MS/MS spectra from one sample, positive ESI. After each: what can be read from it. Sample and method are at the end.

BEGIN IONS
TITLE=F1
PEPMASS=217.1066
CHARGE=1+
83.049 5 C5H7O+ loss of C5H10O4
83.085 3
85.065 3
89.060 9 C4H9O2+ loss of C6H8O3
101.060 6 C5H9O2+ loss of C5H8O3
111.044 33 C6H7O2+ loss of C4H10O3
129.054 11 C6H9O3+ loss of C4H8O2
155.070 84 C8H11O3+ loss of C2H6O2
173.081 62 C8H13O4+ loss of C2H4O
199.096 9 C10H15O4+ loss of H2O
217.106 100 C10H17O5+ (precursor)
END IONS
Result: Ion formula C10H17O5+; adduct and structure open. RT 825 s.

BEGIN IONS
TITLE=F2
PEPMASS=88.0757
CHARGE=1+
60.081 2 C3H10N+ loss of CO
70.065 23 C4H8N+ loss of H2O
88.076 100 C4H10NO+ (precursor)
END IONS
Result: Ion C4H10NO+, likely [M+H]+ of C4H9NO; structure open. RT 821 s.
Possible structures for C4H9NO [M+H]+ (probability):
- 2-(1-Aziridinyl)ethanol, OCCN1CC1, p=34%
- 3-aminobut-3-en-2-ol, C=C(N)C(C)O, p=10%
- (1-methylaziridin-2-yl)methanol, CN1CC1CO, p=8%
- not listed, p=48%

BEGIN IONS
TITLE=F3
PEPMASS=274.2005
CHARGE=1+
57.070 8 C4H9+
71.086 11 C5H11+
102.055 23 C4H8NO2+ loss of C10H20O2
116.071 27 C5H10NO2+ loss of C9H18O2
162.076 17 C6H12NO4+ loss of C8H16
214.180 100 C12H24NO2+ loss of C2H4O2
274.201 96 C14H28NO4+ (precursor)
END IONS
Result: Ion C14H28NO4+, likely [M+H]+ of C14H27NO4; structure open. Class: Carboxylic acids and derivatives. RT 839 s.
Possible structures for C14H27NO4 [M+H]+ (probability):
- 3-[2-carboxyethyl(octyl)amino]propanoic acid, CCCCCCCCN(CCC(=O)O)CCC(=O)O, p=36%
- 3-[2-carboxyethyl(2-ethylhexyl)amino]propanoic acid, CCCCC(CC)CN(CCC(=O)O)CCC(=O)O, p=18%
- not listed, p=46%

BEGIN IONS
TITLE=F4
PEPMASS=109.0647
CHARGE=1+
55.054 5 C4H7+ loss of C3H2O
67.054 72 C5H7+ loss of C2H2O
79.054 9 C6H7+ loss of CH2O
81.033 3 C5H5O+ loss of C2H4
81.070 38 C6H9+ loss of CO
91.054 5 C7H7+ loss of H2O
94.041 12
95.049 5 C6H7O+ loss of CH2
107.085 4
109.065 100 C7H9O+ (precursor)
END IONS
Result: Ion formula C7H9O+; adduct and structure open. RT 838 s.

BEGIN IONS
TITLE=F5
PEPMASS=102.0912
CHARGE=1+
56.050 3 C3H6N+ loss of C2H6O
58.065 25 C3H8N+ loss of C2H4O
72.081 7 C4H10N+ loss of CH2O
74.060 9 C3H8NO+ loss of C2H4
74.096 45 C4H12N+ loss of CO
85.028 2
102.091 100 C5H12NO+ (precursor)
END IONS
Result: Ion formula C5H12NO+; adduct and structure open. RT 842 s.

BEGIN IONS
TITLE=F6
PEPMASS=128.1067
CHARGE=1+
55.054 13 C4H7+ loss of C3H7NO
82.065 4 C5H8N+ loss of C2H6O
83.085 39 C6H11+ loss of CH3NO
100.076 7 C5H10NO+ loss of C2H4
128.107 100 C7H14NO+ (precursor)
END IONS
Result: Ion formula C7H14NO+; adduct and structure open. RT 826 s.
Possible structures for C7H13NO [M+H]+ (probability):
- N-Cyclohexylformamide, O=CNC1CCCCC1, p=21%
- not listed, p=79%

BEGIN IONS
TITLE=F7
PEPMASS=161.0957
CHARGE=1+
101.059 4
105.070 5 C8H9+ loss of C3H4O
114.948 2
119.085 7 C9H11+ loss of C2H2O
129.054 3
132.958 3
133.065 42 C9H9O+ loss of C2H4
133.101 6 C10H13+ loss of CO
143.085 3 C11H11+ loss of H2O
146.073 1
146.974 5
161.096 100 C11H13O+ (precursor)
END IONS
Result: Ion formula C11H13O+; adduct and structure open. RT 819 s.

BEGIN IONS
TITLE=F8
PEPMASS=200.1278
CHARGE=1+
51.971 13
74.096 47
75.100 14
89.060 44 C4H9O2+ loss of C6H9NO
100.076 26
121.065 80 C8H9O+ loss of C2H9NO2
153.967 31
165.091 22 C10H13O2+ loss of H2O + NH3
172.075 14
172.097 15 C8H14NO3+ loss of C2H4
183.102 22 C10H15O3+ loss of NH3
186.024 16
200.128 100 C10H18NO3+ (precursor)
END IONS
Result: Ion formula C10H18NO3+; adduct and structure open. Class: Phenol ethers. RT 826 s.

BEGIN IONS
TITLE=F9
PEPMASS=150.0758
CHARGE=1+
56.050 17 C3H6N+ loss of C2H6O4
57.034 10 C3H5O+ loss of C2H7NO3
68.050 3
84.960 4
86.060 45 C4H8NO+ loss of CH2O2 + H2O
87.044 4
91.054 10
104.071 67 C4H10NO2+ loss of CH2O2
105.070 5
114.055 3
122.081 32 C4H12NO3+ loss of CO
132.065 100 C5H10NO3+ loss of H2O
150.076 35 C5H12NO4+ (precursor)
END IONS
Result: Ion C5H12NO4+, likely [M+H]+ of C5H11NO4; structure open. Class: Carboxylic acids and derivatives. RT 827 s.
Possible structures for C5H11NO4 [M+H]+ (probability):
- N-[1,3-dihydroxy-2-(hydroxymethyl)propan-2-yl]formamide, O=CNC(CO)(CO)CO, p=48%
- N-(2,3,4-trihydroxybutyl)formamide, O=CNCC(O)C(O)CO, p=10%
- not listed, p=42%

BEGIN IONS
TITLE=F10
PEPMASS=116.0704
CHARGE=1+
56.050 59 C3H6N+ loss of C2H4O2
60.045 27 C2H6NO+ loss of C3H4O
70.065 15 C4H8N+ loss of CH2O2
71.049 22 C4H7O+ loss of CH3NO
72.081 8 C4H10N+ loss of CO2
74.060 13 C3H8NO+ loss of C2H2O
74.096 16
84.044 100 C4H6NO+ loss of CH4O
88.076 49 C4H10NO+ loss of CO
98.060 5 C5H8NO+ loss of H2O
99.044 14 C5H7O2+ loss of NH3
116.071 64 C5H10NO2+ (precursor)
END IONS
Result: Ion formula C5H10NO2+; adduct and structure open. RT 837 s.

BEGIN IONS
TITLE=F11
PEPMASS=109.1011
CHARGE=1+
55.054 5 C4H7+ loss of C4H6
67.054 82 C5H7+ loss of C3H6
79.054 6 C6H7+ loss of C2H6
81.033 4
81.070 41 C6H9+ loss of C2H4
91.054 4
94.041 12
95.049 6
107.049 4
109.101 100 C8H13+ (precursor)
END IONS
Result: Ion formula C8H13+; adduct and structure open. RT 827 s.

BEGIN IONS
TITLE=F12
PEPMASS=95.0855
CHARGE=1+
53.039 4 C4H5+ loss of C3H6
55.054 14 C4H7+ loss of C3H4
65.039 4 C5H5+ loss of C2H6
67.054 62 C5H7+ loss of C2H4
93.070 10
95.086 100 C7H11+ (precursor)
END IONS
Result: Ion formula C7H11+; adduct and structure open. May be an in-source fragment. RT 836 s.

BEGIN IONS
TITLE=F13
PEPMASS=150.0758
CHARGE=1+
56.050 19 C3H6N+ loss of C2H6O4
57.034 8 C3H5O+ loss of C2H7NO3
68.049 4 C4H6N+ loss of CH6O4
84.960 5
86.060 37 C4H8NO+ loss of CH2O2 + H2O
104.071 52 C4H10NO2+ loss of CH2O2
105.070 5
122.068 5
122.081 33 C4H12NO3+ loss of CO
132.065 100 C5H10NO3+ loss of H2O
150.076 35 C5H12NO4+ (precursor)
END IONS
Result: Ion C5H12NO4+, likely [M+H]+ of C5H11NO4; structure open. Class: Carboxylic acids and derivatives. RT 817 s.
Possible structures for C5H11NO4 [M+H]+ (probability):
- N-[1,3-dihydroxy-2-(hydroxymethyl)propan-2-yl]formamide, O=CNC(CO)(CO)CO, p=48%
- N-(2,3,4-trihydroxybutyl)formamide, O=CNCC(O)C(O)CO, p=10%
- not listed, p=42%

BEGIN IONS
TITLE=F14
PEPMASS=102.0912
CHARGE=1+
56.050 3 C3H6N+ loss of C2H6O
57.070 2 C4H9+ loss of CH3NO
58.065 24 C3H8N+ loss of C2H4O
60.044 2 C2H6NO+ loss of C3H6
72.081 6 C4H10N+ loss of CH2O
74.060 9 C3H8NO+ loss of C2H4
74.096 39 C4H12N+ loss of CO
85.028 3
102.091 100 C5H12NO+ (precursor)
END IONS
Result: Ion formula C5H12NO+; adduct and structure open. RT 825 s.

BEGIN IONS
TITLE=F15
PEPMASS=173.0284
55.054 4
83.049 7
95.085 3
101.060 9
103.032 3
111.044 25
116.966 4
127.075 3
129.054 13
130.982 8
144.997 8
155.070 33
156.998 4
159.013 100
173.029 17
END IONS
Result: Not annotated. RT 827 s.

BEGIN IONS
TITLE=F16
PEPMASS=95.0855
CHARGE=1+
53.039 3 C4H5+ loss of C3H6
55.054 17 C4H7+ loss of C3H4
65.039 4 C5H5+ loss of C2H6
67.054 62 C5H7+ loss of C2H4
93.070 11
95.085 100 C7H11+ (precursor)
END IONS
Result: Ion formula C7H11+; adduct and structure open. RT 817 s.
Possible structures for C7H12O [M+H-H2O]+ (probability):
- 2E,4Z-Heptadien-1-ol, CCC=CC=CCO, p=11%
- not listed, p=89%

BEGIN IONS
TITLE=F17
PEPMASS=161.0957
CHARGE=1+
91.054 2 C7H7+ loss of C4H6O
96.938 2
101.060 3
105.033 1
105.070 6 C8H9+ loss of C3H4O
114.948 2
119.085 4 C9H11+ loss of C2H2O
129.054 4
132.959 2
133.065 40 C9H9O+ loss of C2H4
133.101 7 C10H13+ loss of CO
143.085 3 C11H11+ loss of H2O
146.073 1
146.974 4
161.096 100 C11H13O+ (precursor)
END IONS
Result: Ion formula C11H13O+; adduct and structure open. RT 831 s.

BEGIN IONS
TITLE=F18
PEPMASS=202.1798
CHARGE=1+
57.070 12 C4H9+ loss of C7H15NO2
71.085 17 C5H11+ loss of C6H13NO2
72.044 3 C3H6NO+ loss of C8H18O
90.055 23 C3H8NO2+ loss of C8H16
98.060 1
142.159 34 C9H20N+ loss of C2H4O2
202.180 100 C11H24NO2+ (precursor)
END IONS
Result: Ion C11H24NO2+, likely [M+H]+ of C11H23NO2; structure open. Class: Carboxylic acids and derivatives. RT 834 s.

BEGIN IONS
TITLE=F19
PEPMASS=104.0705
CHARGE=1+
56.050 100 C3H6N+ loss of CH4O2
57.034 6 C3H5O+ loss of CH5NO
58.065 23 C3H8N+ loss of CH2O2
72.044 11 C3H6NO+ loss of CH4O
74.060 6 C3H8NO+ loss of CH2O
86.060 9 C4H8NO+ loss of H2O
87.068 5
104.071 32 C4H10NO2+ (precursor)
END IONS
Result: Ion formula C4H10NO2+; adduct and structure open. May be an in-source fragment. RT 845 s.

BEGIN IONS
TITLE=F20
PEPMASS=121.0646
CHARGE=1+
53.039 3 C4H5+ loss of C4H4O
58.943 2
75.945 1
77.039 2 C6H5+ loss of C2H4O
79.054 2 C6H7+ loss of C2H2O
91.054 15 C7H7+ loss of CH2O
91.940 1
92.948 2
93.070 34 C7H9+ loss of CO
93.956 1
95.049 20 C6H7O+ loss of C2H2
103.054 17 C8H7+ loss of H2O
104.948 11
105.045 5
105.070 4
106.964 7
118.964 1
121.065 100 C8H9O+ (precursor)
END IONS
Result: Ion formula C8H9O+; adduct and structure open. RT 825 s.

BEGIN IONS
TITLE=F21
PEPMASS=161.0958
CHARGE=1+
91.054 1
96.938 2
101.060 5
105.070 6 C8H9+ loss of C3H4O
114.948 2
119.086 6 C9H11+ loss of C2H2O
129.054 4
132.959 4
133.065 38 C9H9O+ loss of C2H4
133.101 6 C10H13+ loss of CO
143.086 2 C11H11+ loss of H2O
146.073 2
146.974 6
161.096 100 C11H13O+ (precursor)
END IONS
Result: Ion formula C11H13O+; adduct and structure open. RT 843 s.

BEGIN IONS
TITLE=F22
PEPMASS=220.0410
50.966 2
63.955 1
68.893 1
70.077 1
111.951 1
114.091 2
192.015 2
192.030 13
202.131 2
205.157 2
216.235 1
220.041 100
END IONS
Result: No annotation. RT 841 s.

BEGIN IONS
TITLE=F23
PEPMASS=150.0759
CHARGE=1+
56.050 16 C3H6N+ loss of C2H6O4
57.034 10 C3H5O+ loss of C2H7NO3
68.049 6 C4H6N+ loss of CH6O4
84.960 7
85.963 4
86.060 40 C4H8NO+ loss of CH2O2 + H2O
91.054 5
104.071 66 C4H10NO2+ loss of CH2O2
108.081 4
122.068 5
122.081 26 C4H12NO3+ loss of CO
132.065 100 C5H10NO3+ loss of H2O
150.076 35 C5H12NO4+ (precursor)
END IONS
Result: Ion C5H12NO4+, likely [M+H]+ of C5H11NO4; structure open. Class: Carboxylic acids and derivatives. RT 838 s.
Possible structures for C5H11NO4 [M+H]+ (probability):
- N-[1,3-dihydroxy-2-(hydroxymethyl)propan-2-yl]formamide, O=CNC(CO)(CO)CO, p=48%
- N-(2,3,4-trihydroxybutyl)formamide, O=CNCC(O)C(O)CO, p=10%
- not listed, p=42%

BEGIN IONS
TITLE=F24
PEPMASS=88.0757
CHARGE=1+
60.081 2 C3H10N+ loss of CO
70.065 22 C4H8N+ loss of H2O
88.076 100 C4H10NO+ (precursor)
END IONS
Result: Ion C4H10NO+, likely [M+H]+ of C4H9NO; structure open. RT 843 s.
Possible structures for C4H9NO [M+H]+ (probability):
- 3-amino-2-methylprop-2-en-1-ol, CC(=CN)CO, p=26%
- 2-(1-Aziridinyl)ethanol, OCCN1CC1, p=12%
- (1-methylaziridin-2-yl)methanol, CN1CC1CO, p=10%
- not listed, p=52%

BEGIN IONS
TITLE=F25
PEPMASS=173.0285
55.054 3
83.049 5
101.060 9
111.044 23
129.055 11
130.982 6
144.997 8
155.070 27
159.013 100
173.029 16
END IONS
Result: No annotation. RT 816 s.

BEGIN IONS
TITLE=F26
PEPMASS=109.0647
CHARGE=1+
53.039 4 C4H5+ loss of C3H4O
55.054 4 C4H7+ loss of C3H2O
67.054 73 C5H7+ loss of C2H2O
79.054 14 C6H7+ loss of CH2O
81.070 42 C6H9+ loss of CO
91.054 4 C7H7+ loss of H2O
94.041 14
95.049 2
107.049 3
107.085 3
109.065 100 C7H9O+ (precursor)
END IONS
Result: Ion formula C7H9O+; adduct and structure open. RT 822 s.

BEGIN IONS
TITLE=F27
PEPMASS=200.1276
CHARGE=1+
74.096 31
89.060 46 C4H9O2+ loss of C6H9NO
91.967 12
100.076 13
101.079 12
116.140 15
121.065 59 C8H9O+ loss of C2H9NO2
128.872 12
165.091 15 C10H13O2+ loss of H2O + NH3
172.097 23 C8H14NO3+ loss of C2H4
183.102 15 C10H15O3+ loss of NH3
186.024 15
200.128 100 C10H18NO3+ (precursor)
END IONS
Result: Ion formula C10H18NO3+; adduct and structure open. Class: Phenol ethers. RT 837 s.

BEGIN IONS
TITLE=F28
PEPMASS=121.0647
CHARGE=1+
53.039 3 C4H5+ loss of C4H4O
58.943 2
75.945 1
77.039 2 C6H5+ loss of C2H4O
79.054 3 C6H7+ loss of C2H2O
91.054 17 C7H7+ loss of CH2O
91.940 2
92.948 2
93.070 36 C7H9+ loss of CO
95.049 24 C6H7O+ loss of C2H2
103.054 16 C8H7+ loss of H2O
104.948 13
105.045 7
105.070 5
106.964 7
118.964 2
121.065 100 C8H9O+ (precursor)
END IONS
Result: Ion formula C8H9O+; adduct and structure open. May be an in-source fragment. RT 836 s.

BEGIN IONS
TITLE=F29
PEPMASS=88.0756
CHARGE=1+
60.081 2 C3H10N+ loss of CO
70.065 22 C4H8N+ loss of H2O
88.076 100 C4H10NO+ (precursor)
END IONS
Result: Ion C4H10NO+, likely [M+H]+ of C4H9NO; structure open. RT 832 s.
Possible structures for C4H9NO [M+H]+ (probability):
- (1-methylaziridin-2-yl)methanol, CN1CC1CO, p=27%
- 2-(1-Aziridinyl)ethanol, OCCN1CC1, p=12%
- 3-aminobut-3-en-2-ol, C=C(N)C(C)O, p=9%
- not listed, p=52%

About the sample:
MS platform: Q Exactive HF
This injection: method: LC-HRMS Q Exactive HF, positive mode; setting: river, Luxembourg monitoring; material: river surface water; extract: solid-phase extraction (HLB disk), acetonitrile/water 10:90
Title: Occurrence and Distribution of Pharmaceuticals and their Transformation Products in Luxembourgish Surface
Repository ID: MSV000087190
